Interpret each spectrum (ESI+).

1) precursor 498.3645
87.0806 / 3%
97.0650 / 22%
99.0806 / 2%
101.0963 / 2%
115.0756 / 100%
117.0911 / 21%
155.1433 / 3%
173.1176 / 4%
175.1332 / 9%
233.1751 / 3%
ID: C24H52NO9+; most likely C24H48O9 as [M+NH4]+. No structure assigned. (p = 0.92). Eluted at 484 s.
Peak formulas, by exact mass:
  175.1332 C9H19O3+
  173.1176 C9H17O3+
  117.0911 C6H13O2+
  115.0756 C6H11O2+
  97.0650 C6H9O+

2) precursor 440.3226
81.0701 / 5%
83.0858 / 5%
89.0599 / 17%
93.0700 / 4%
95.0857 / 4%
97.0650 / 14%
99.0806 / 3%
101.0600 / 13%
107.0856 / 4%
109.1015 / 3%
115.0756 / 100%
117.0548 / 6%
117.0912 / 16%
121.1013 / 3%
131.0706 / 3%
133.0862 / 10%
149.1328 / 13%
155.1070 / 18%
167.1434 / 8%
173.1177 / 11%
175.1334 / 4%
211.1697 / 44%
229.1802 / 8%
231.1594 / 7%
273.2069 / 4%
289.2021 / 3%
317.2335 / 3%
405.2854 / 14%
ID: C21H46NO8+; most likely C21H42O8 as [M+NH4]+. No structure assigned. (p = 0.93). Eluted at 484 s.
Peak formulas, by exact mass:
  405.2854 C21H41O7+ loss of H2O + NH3
  231.1594 C12H23O4+
  229.1802 C13H25O3+
  211.1697 C13H23O2+
  175.1334 C9H19O3+
  173.1177 C9H17O3+
  167.1434 C11H19O+
  155.1070 C9H15O2+
  149.1328 C11H17+
  117.0912 C6H13O2+
  117.0548 C5H9O3+
  115.0756 C6H11O2+
  101.0600 C5H9O2+
  97.0650 C6H9O+
  93.0700 C7H9+
  89.0599 C4H9O2+
  83.0858 C6H11+
  81.0701 C6H9+

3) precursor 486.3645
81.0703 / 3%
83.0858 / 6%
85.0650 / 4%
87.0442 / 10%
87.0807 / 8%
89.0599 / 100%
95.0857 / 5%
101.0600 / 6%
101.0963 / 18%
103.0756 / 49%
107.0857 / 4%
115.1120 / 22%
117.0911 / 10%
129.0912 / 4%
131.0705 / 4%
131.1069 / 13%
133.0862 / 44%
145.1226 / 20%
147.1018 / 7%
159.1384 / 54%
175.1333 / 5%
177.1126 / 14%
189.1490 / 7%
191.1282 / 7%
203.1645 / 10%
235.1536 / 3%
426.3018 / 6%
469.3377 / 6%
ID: C23H52NO9+; most likely C23H48O9 as [M+NH4]+. No structure assigned. (p = 0.98). Eluted at 485 s.
Peak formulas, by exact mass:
  469.3377 C23H49O9+ loss of NH3
  203.1645 C11H23O3+
  191.1282 C9H19O4+
  189.1490 C10H21O3+
  177.1126 C8H17O4+
  175.1333 C9H19O3+
  159.1384 C9H19O2+
  147.1018 C7H15O3+
  145.1226 C8H17O2+
  131.1069 C7H15O2+
  117.0911 C6H13O2+
  115.1120 C7H15O+
  103.0756 C5H11O2+
  101.0963 C6H13O+
  101.0600 C5H9O2+
  95.0857 C7H11+
  89.0599 C4H9O2+
  87.0807 C5H11O+
  87.0442 C4H7O2+
  83.0858 C6H11+

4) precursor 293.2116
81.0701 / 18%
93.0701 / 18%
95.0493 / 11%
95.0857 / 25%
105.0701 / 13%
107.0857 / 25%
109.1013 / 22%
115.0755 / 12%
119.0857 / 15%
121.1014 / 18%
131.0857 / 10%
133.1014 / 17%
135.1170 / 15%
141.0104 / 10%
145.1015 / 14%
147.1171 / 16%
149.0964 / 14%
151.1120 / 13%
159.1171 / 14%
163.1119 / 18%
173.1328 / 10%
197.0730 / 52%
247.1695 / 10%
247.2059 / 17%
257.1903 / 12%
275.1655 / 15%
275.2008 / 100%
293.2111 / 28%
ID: Composition C18H29O3+; not identified further. Class: Fatty Acyls. (p = 1.00). Eluted at 485 s.
Peak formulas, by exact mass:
  293.2111 C18H29O3+ (precursor)
  275.2008 C18H27O2+ loss of H2O
  257.1903 C18H25O+ loss of 2 H2O
  247.2059 C17H27O+ loss of CH2O2
  247.1695 C16H23O2+ loss of C2H6O
  173.1328 C13H17+
  163.1119 C11H15O+
  159.1171 C12H15+
  151.1120 C10H15O+
  149.0964 C10H13O+
  147.1171 C11H15+
  145.1015 C11H13+
  135.1170 C10H15+
  131.0857 C10H11+
  121.1014 C9H13+
  119.0857 C9H11+
  115.0755 C6H11O2+
  109.1013 C8H13+
  107.0857 C8H11+
  105.0701 C8H9+
  95.0857 C7H11+
  95.0493 C6H7O+
  93.0701 C7H9+
  81.0701 C6H9+

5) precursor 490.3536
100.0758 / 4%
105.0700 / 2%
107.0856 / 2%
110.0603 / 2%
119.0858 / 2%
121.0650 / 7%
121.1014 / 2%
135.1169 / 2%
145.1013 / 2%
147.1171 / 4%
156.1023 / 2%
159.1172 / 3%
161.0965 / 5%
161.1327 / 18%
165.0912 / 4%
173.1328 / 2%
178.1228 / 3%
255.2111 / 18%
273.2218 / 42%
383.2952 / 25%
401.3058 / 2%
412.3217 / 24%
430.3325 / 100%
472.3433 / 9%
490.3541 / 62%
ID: Composition C29H48NO5+; not identified further. Class: Steroids and steroid derivatives. (p = 0.99). Eluted at 486 s.
Peak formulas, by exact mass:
  490.3541 C29H48NO5+ (precursor)
  472.3433 C29H46NO4+ loss of H2O
  430.3325 C27H44NO3+ loss of C2H4O2
  412.3217 C27H42NO2+ loss of C2H6O3
  383.2952 C26H39O2+
  273.2218 C19H29O+
  255.2111 C19H27+
  161.1327 C12H17+
  161.0965 C11H13O+
  121.0650 C8H9O+
  100.0758 C5H10NO+

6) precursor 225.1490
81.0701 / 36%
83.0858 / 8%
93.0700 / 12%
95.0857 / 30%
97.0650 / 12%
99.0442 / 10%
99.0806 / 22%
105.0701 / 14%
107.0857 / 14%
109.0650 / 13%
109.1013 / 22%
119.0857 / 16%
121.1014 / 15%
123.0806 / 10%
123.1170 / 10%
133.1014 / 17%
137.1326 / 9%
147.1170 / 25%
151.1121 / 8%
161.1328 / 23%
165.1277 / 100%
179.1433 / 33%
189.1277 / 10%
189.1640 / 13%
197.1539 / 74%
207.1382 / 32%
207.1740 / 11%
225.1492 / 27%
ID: Composition C13H21O3+; not identified further. (p = 1.00). Eluted at 487 s.
Peak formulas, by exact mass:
  225.1492 C13H21O3+ (precursor)
  207.1382 C13H19O2+ loss of H2O
  197.1539 C12H21O2+ loss of CO
  189.1277 C13H17O+ loss of 2 H2O
  179.1433 C12H19O+ loss of CH2O2
  165.1277 C11H17O+ loss of C2H4O2
  161.1328 C12H17+ loss of CH2O2 + H2O
  151.1121 C10H15O+ loss of C3H6O2
  147.1170 C11H15+ loss of C2H6O3
  137.1326 C10H17+ loss of C3H4O3
  123.1170 C9H15+
  123.0806 C8H11O+
  121.1014 C9H13+
  119.0857 C9H11+
  109.1013 C8H13+
  109.0650 C7H9O+
  107.0857 C8H11+
  105.0701 C8H9+
  99.0806 C6H11O+
  99.0442 C5H7O2+
  97.0650 C6H9O+
  95.0857 C7H11+
  93.0700 C7H9+
  83.0858 C6H11+
  81.0701 C6H9+

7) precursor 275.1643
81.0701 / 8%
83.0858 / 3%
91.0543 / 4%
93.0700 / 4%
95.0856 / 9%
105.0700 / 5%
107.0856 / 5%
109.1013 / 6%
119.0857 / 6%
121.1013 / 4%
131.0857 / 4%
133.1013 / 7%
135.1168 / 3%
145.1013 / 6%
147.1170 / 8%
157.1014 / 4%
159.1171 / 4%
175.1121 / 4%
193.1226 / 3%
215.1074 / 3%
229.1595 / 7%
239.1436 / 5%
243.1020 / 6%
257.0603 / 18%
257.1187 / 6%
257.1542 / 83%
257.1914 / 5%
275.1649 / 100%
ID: Composition C17H23O3+; not identified further. (p = 0.99). Eluted at 488 s.
Peak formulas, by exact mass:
  275.1649 C17H23O3+ (precursor)
  257.1542 C17H21O2+ loss of H2O
  239.1436 C17H19O+ loss of 2 H2O
  229.1595 C16H21O+ loss of CH2O2
  175.1121 C12H15O+
  159.1171 C12H15+
  157.1014 C12H13+
  147.1170 C11H15+
  145.1013 C11H13+
  131.0857 C10H11+
  121.1013 C9H13+
  119.0857 C9H11+
  109.1013 C8H13+
  107.0856 C8H11+
  105.0700 C8H9+
  95.0856 C7H11+
  93.0700 C7H9+
  91.0543 C7H7+
  81.0701 C6H9+

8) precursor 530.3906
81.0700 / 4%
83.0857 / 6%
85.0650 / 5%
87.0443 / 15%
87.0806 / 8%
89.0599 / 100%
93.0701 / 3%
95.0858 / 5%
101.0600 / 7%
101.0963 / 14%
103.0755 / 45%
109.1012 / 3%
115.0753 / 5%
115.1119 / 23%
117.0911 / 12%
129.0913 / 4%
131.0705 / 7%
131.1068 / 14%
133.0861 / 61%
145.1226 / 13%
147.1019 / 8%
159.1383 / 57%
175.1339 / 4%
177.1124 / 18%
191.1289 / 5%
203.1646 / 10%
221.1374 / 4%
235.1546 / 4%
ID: C25H56NO10+; most likely C25H52O10 as [M+NH4]+. No structure assigned. Class: Organooxygen compounds. (p = 0.94). Eluted at 489 s.
Peak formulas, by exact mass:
  203.1646 C11H23O3+
  191.1289 C9H19O4+
  177.1124 C8H17O4+
  175.1339 C9H19O3+
  159.1383 C9H19O2+
  147.1019 C7H15O3+
  145.1226 C8H17O2+
  131.1068 C7H15O2+
  131.0705 C6H11O3+
  117.0911 C6H13O2+
  115.1119 C7H15O+
  115.0753 C6H11O2+
  103.0755 C5H11O2+
  101.0963 C6H13O+
  101.0600 C5H9O2+
  95.0858 C7H11+
  89.0599 C4H9O2+
  87.0806 C5H11O+
  87.0443 C4H7O2+
  85.0650 C5H9O+
  83.0857 C6H11+
  81.0700 C6H9+

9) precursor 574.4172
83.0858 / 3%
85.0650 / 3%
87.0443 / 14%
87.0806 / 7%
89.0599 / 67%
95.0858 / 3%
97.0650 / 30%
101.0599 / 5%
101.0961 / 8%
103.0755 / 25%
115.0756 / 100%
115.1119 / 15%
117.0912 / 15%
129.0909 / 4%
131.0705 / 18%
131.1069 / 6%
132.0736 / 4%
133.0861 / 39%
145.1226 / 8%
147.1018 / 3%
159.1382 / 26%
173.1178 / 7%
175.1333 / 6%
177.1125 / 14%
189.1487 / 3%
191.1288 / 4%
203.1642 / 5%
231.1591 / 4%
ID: C27H60NO11+; most likely C27H56O11 as [M+NH4]+. No structure assigned. Class: Organooxygen compounds. (p = 0.95). Eluted at 489 s.
Peak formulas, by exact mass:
  203.1642 C11H23O3+
  177.1125 C8H17O4+
  175.1333 C9H19O3+
  173.1178 C9H17O3+
  159.1382 C9H19O2+
  145.1226 C8H17O2+
  131.1069 C7H15O2+
  131.0705 C6H11O3+
  117.0912 C6H13O2+
  115.1119 C7H15O+
  115.0756 C6H11O2+
  103.0755 C5H11O2+
  101.0961 C6H13O+
  101.0599 C5H9O2+
  97.0650 C6H9O+
  89.0599 C4H9O2+
  87.0806 C5H11O+
  87.0443 C4H7O2+

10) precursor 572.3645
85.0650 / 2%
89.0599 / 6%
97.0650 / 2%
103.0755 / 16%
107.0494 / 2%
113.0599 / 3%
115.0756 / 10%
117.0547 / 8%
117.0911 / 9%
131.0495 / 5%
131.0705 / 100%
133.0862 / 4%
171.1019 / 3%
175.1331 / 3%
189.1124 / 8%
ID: C26H54NO12+; most likely C26H50O12 as [M+NH4]+. No structure assigned. (p = 0.96). Eluted at 490 s.
Peak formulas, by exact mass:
  189.1124 C9H17O4+
  131.0705 C6H11O3+
  131.0495 C9H7O+
  117.0911 C6H13O2+
  117.0547 C5H9O3+
  115.0756 C6H11O2+
  103.0755 C5H11O2+
  89.0599 C4H9O2+

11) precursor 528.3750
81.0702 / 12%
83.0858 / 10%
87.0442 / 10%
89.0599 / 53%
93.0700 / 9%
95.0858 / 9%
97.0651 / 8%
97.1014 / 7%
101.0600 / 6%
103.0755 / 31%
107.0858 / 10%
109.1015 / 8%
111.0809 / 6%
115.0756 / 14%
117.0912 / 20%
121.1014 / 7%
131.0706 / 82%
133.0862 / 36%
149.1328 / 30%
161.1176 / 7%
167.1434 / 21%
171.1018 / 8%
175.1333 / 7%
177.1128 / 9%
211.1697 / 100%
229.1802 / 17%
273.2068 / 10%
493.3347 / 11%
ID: C25H54NO10+; most likely C25H50O10 as [M+NH4]+. No structure assigned. (p = 0.95). Eluted at 492 s.
Peak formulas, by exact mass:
  273.2068 C15H29O4+
  229.1802 C13H25O3+
  211.1697 C13H23O2+
  177.1128 C8H17O4+
  175.1333 C9H19O3+
  171.1018 C9H15O3+
  167.1434 C11H19O+
  161.1176 C8H17O3+
  149.1328 C11H17+
  131.0706 C6H11O3+
  121.1014 C9H13+
  117.0912 C6H13O2+
  115.0756 C6H11O2+
  111.0809 C7H11O+
  109.1015 C8H13+
  107.0858 C8H11+
  103.0755 C5H11O2+
  101.0600 C5H9O2+
  97.1014 C7H13+
  97.0651 C6H9O+
  95.0858 C7H11+
  93.0700 C7H9+
  89.0599 C4H9O2+
  87.0442 C4H7O2+
  83.0858 C6H11+
  81.0702 C6H9+

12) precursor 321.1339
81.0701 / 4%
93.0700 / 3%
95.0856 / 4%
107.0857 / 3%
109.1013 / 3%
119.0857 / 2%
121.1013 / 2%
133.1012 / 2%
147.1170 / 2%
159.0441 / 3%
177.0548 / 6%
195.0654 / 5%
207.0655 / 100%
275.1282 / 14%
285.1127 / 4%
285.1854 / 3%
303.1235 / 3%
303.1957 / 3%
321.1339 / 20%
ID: Level 3: C17H20O6 | [M+H]+ | mycophenolic acid or isomer | COc1c(C)c2c(c(O)c1CC=C(C)CCC(=O)O)C(=O)OC2. Compound class: Isocoumarans. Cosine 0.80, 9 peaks. Eluted at 492 s.
Peak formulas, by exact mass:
  321.1339 C17H21O6+ (precursor)
  303.1235 C17H19O5+ loss of H2O
  285.1127 C17H17O4+ loss of 2 H2O
  275.1282 C16H19O4+ loss of CH2O2
  207.0655 C11H11O4+
  195.0654 C10H11O4+
  177.0548 C10H9O3+
  159.0441 C10H7O2+
  81.0701 C6H9+

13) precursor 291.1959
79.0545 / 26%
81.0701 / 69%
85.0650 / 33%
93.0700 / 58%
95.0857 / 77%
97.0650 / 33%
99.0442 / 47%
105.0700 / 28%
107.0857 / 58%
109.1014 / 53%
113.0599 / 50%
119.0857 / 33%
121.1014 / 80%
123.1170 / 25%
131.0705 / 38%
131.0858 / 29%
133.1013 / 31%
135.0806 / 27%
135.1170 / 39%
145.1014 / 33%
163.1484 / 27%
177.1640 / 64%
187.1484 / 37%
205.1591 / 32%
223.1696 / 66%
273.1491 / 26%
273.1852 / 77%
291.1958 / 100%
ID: Composition C18H27O3+; not identified further. (p = 0.99). Eluted at 493 s.
Peak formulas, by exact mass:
  291.1958 C18H27O3+ (precursor)
  273.1852 C18H25O2+ loss of H2O
  223.1696 C14H23O2+ loss of C4H4O
  205.1591 C14H21O+ loss of C4H6O2
  187.1484 C14H19+
  177.1640 C13H21+
  163.1484 C12H19+
  145.1014 C11H13+
  135.1170 C10H15+
  135.0806 C9H11O+
  131.0858 C10H11+
  131.0705 C6H11O3+
  123.1170 C9H15+
  121.1014 C9H13+
  119.0857 C9H11+
  113.0599 C6H9O2+
  109.1014 C8H13+
  107.0857 C8H11+
  105.0700 C8H9+
  99.0442 C5H7O2+
  97.0650 C6H9O+
  95.0857 C7H11+
  93.0700 C7H9+
  85.0650 C5H9O+
  81.0701 C6H9+
  79.0545 C6H7+

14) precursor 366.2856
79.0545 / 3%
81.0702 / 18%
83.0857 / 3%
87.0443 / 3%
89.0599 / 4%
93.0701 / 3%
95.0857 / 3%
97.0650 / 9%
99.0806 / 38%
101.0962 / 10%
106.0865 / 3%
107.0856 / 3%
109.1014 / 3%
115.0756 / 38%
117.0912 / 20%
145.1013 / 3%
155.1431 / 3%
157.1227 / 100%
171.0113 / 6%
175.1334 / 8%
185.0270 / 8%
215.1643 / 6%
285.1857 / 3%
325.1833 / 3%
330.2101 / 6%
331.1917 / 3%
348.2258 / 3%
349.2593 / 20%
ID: C18H40NO6+; most likely C18H36O6 as [M+NH4]+. No structure assigned. (p = 0.89). Eluted at 496 s.
Candidates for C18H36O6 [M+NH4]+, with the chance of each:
  CC1COC(C)COC(C)COC(C)COC(C)COC(C)CO1: 0.07
  1,5,9,13,17,21-hexaoxacyclotetracosane, C1COCCCOCCCOCCCOCCCOCCCOC1: 0.04
  C=CCOCC(C)OCC(C)OCC(C)OCC(C)OCC(C)O: 0.04
  something else: 0.85
Peak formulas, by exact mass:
  349.2593 C18H37O6+ loss of NH3
  175.1334 C9H19O3+
  157.1227 C9H17O2+
  117.0912 C6H13O2+
  115.0756 C6H11O2+
  101.0962 C6H13O+
  99.0806 C6H11O+
  97.0650 C6H9O+
  81.0702 C6H9+

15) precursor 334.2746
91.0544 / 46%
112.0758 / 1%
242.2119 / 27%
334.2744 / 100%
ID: C21H36NO2+; most likely C21H36NO2 as [M]+. No structure assigned. (p = 0.94). Eluted at 499 s.
Candidates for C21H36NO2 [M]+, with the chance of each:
  C[N+](C)(CCCCCCCCCCCC(=O)O)Cc1ccccc1 (in silico): 0.23
  something else: 0.77
Peak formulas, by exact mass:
  334.2744 C21H36NO2+ (precursor)
  242.2119 C14H28NO2+ loss of C7H8
  91.0544 C7H7+

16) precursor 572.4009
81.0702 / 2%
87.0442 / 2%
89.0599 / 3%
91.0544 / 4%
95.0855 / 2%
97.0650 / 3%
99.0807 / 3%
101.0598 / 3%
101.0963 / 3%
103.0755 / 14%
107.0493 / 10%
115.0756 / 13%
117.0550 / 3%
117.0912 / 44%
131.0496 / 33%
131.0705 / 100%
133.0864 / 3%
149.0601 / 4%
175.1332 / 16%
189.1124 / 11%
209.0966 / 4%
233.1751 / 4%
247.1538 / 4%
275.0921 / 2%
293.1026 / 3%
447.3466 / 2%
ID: C27H58NO11+; most likely C27H54O11 as [M+NH4]+. No structure assigned. Class: Organooxygen compounds. (p = 0.94). Eluted at 501 s.
Candidates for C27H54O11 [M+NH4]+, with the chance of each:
  CC(O)COC(C)COC(C)COC(C)COC(C)COC(C)COC(C)COC(C)COC(C)C(=O)O (in silico): 0.21
  CC(O)COC(C)COC(C)COC(C)C(=O)OC(C)COC(C)COC(C)COC(C)COC(C)CO: 0.06
  CC(O)COC(C)COC(C)COC(C)COC(C)COC(C)COC(C)COC(C)COCCC(=O)O: 0.04
  something else: 0.69
Peak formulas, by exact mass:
  233.1751 C12H25O4+
  209.0966 C15H13O+
  189.1124 C9H17O4+
  175.1332 C9H19O3+
  131.0705 C6H11O3+
  131.0496 C9H7O+
  117.0912 C6H13O2+
  115.0756 C6H11O2+
  107.0493 C7H7O+
  103.0755 C5H11O2+
  91.0544 C7H7+

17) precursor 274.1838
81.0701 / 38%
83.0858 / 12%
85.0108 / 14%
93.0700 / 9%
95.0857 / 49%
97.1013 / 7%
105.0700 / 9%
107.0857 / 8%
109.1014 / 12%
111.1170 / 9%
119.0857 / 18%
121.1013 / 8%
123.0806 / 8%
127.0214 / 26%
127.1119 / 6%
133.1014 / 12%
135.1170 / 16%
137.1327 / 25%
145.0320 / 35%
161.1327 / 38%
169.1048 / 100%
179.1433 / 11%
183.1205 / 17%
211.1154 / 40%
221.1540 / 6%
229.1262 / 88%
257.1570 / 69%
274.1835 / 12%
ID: Composition C14H28NO2S+; not identified further. (p = 0.93). Eluted at 502 s.
Peak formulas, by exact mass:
  274.1835 C14H28NO2S+ (precursor)
  257.1570 C14H25O2S+ loss of NH3
  229.1262 C12H21O2S+ loss of C2H7N
  211.1154 C12H19OS+ loss of C2H9NO
  183.1205 C11H19S+ loss of C3H9NO2
  179.1433 C12H19O+ loss of C2H9NOS
  169.1048 C10H17S+
  161.1327 C12H17+
  145.0320 C6H9O2S+
  137.1327 C10H17+
  135.1170 C10H15+
  127.1119 C8H15O+
  127.0214 C6H7OS+
  123.0806 C8H11O+
  121.1013 C9H13+
  119.0857 C9H11+
  111.1170 C8H15+
  109.1014 C8H13+
  107.0857 C8H11+
  105.0700 C8H9+
  97.1013 C7H13+
  95.0857 C7H11+
  93.0700 C7H9+
  85.0108 C4H5S+
  83.0858 C6H11+
  81.0701 C6H9+

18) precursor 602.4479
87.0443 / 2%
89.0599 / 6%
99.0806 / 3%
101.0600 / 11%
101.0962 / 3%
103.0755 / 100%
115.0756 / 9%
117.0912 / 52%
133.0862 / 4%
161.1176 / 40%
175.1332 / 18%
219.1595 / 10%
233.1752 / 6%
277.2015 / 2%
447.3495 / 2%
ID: C29H64NO11+; most likely C29H60O11 as [M+NH4]+. No structure assigned. (p = 0.98). Eluted at 503 s.
Peak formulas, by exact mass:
  233.1752 C12H25O4+
  219.1595 C11H23O4+
  175.1332 C9H19O3+
  161.1176 C8H17O3+
  117.0912 C6H13O2+
  115.0756 C6H11O2+
  103.0755 C5H11O2+
  101.0600 C5H9O2+
  89.0599 C4H9O2+

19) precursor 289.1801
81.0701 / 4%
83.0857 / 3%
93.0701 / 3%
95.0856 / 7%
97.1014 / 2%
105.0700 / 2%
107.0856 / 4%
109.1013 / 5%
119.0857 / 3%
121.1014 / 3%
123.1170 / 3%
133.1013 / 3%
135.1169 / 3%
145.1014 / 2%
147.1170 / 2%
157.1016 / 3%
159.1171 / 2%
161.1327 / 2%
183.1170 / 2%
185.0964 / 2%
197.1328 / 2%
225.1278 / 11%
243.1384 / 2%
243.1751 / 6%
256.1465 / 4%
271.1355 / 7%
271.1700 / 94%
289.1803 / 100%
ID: Composition C18H25O3+; not identified further. (p = 0.99). Eluted at 504 s.
Peak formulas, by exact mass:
  289.1803 C18H25O3+ (precursor)
  271.1700 C18H23O2+ loss of H2O
  243.1751 C17H23O+ loss of CH2O2
  225.1278 C16H17O+ loss of C2H8O2
  109.1013 C8H13+
  107.0856 C8H11+
  95.0856 C7H11+
  81.0701 C6H9+

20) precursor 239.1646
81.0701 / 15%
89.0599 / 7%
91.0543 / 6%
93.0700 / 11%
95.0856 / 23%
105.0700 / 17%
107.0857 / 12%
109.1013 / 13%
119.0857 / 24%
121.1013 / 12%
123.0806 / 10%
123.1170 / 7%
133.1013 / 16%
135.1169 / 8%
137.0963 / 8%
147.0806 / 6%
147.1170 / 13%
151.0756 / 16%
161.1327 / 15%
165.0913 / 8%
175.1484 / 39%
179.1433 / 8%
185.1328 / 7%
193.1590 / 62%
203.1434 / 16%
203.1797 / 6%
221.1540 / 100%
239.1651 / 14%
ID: Composition C14H23O3+; not identified further. (p = 1.00). Eluted at 504 s.
Peak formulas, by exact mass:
  239.1651 C14H23O3+ (precursor)
  221.1540 C14H21O2+ loss of H2O
  203.1434 C14H19O+ loss of 2 H2O
  193.1590 C13H21O+ loss of CH2O2
  185.1328 C14H17+ loss of 3 H2O
  179.1433 C12H19O+ loss of C2H4O2
  175.1484 C13H19+ loss of CH2O2 + H2O
  165.0913 C10H13O2+ loss of C4H10O
  161.1327 C12H17+ loss of C2H6O3
  151.0756 C9H11O2+ loss of C5H12O
  147.1170 C11H15+ loss of C3H8O3
  137.0963 C9H13O+
  135.1169 C10H15+
  123.1170 C9H15+
  123.0806 C8H11O+
  121.1013 C9H13+
  119.0857 C9H11+
  109.1013 C8H13+
  107.0857 C8H11+
  105.0700 C8H9+
  95.0856 C7H11+
  93.0700 C7H9+
  91.0543 C7H7+
  81.0701 C6H9+

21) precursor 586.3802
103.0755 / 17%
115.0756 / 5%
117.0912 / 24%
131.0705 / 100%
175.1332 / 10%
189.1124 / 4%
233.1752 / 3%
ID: C27H56NO12+; most likely C27H52O12 as [M+NH4]+. No structure assigned. Class: Carboxylic acids and derivatives. (p = 0.96). Eluted at 505 s.
Peak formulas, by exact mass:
  189.1124 C9H17O4+
  175.1332 C9H19O3+
  131.0705 C6H11O3+
  117.0912 C6H13O2+
  115.0756 C6H11O2+
  103.0755 C5H11O2+

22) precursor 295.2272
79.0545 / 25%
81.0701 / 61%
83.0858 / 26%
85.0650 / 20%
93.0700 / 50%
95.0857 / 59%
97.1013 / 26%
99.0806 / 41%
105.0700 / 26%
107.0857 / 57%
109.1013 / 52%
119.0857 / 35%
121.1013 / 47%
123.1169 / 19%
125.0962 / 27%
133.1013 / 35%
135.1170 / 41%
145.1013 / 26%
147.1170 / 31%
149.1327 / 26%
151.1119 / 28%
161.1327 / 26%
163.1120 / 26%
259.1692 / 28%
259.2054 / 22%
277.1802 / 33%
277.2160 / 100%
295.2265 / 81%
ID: Composition C18H31O3+; not identified further. (p = 1.00). Eluted at 506 s.
Peak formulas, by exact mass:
  295.2265 C18H31O3+ (precursor)
  277.2160 C18H29O2+ loss of H2O
  259.2054 C18H27O+ loss of 2 H2O
  163.1120 C11H15O+
  161.1327 C12H17+
  151.1119 C10H15O+
  149.1327 C11H17+
  147.1170 C11H15+
  145.1013 C11H13+
  135.1170 C10H15+
  125.0962 C8H13O+
  123.1169 C9H15+
  121.1013 C9H13+
  119.0857 C9H11+
  109.1013 C8H13+
  107.0857 C8H11+
  105.0700 C8H9+
  99.0806 C6H11O+
  97.1013 C7H13+
  95.0857 C7H11+
  93.0700 C7H9+
  85.0650 C5H9O+
  83.0858 C6H11+
  81.0701 C6H9+
  79.0545 C6H7+

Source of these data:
Source given for the study: environmental samples
Mass spectrometer: Q Exactive
Preparation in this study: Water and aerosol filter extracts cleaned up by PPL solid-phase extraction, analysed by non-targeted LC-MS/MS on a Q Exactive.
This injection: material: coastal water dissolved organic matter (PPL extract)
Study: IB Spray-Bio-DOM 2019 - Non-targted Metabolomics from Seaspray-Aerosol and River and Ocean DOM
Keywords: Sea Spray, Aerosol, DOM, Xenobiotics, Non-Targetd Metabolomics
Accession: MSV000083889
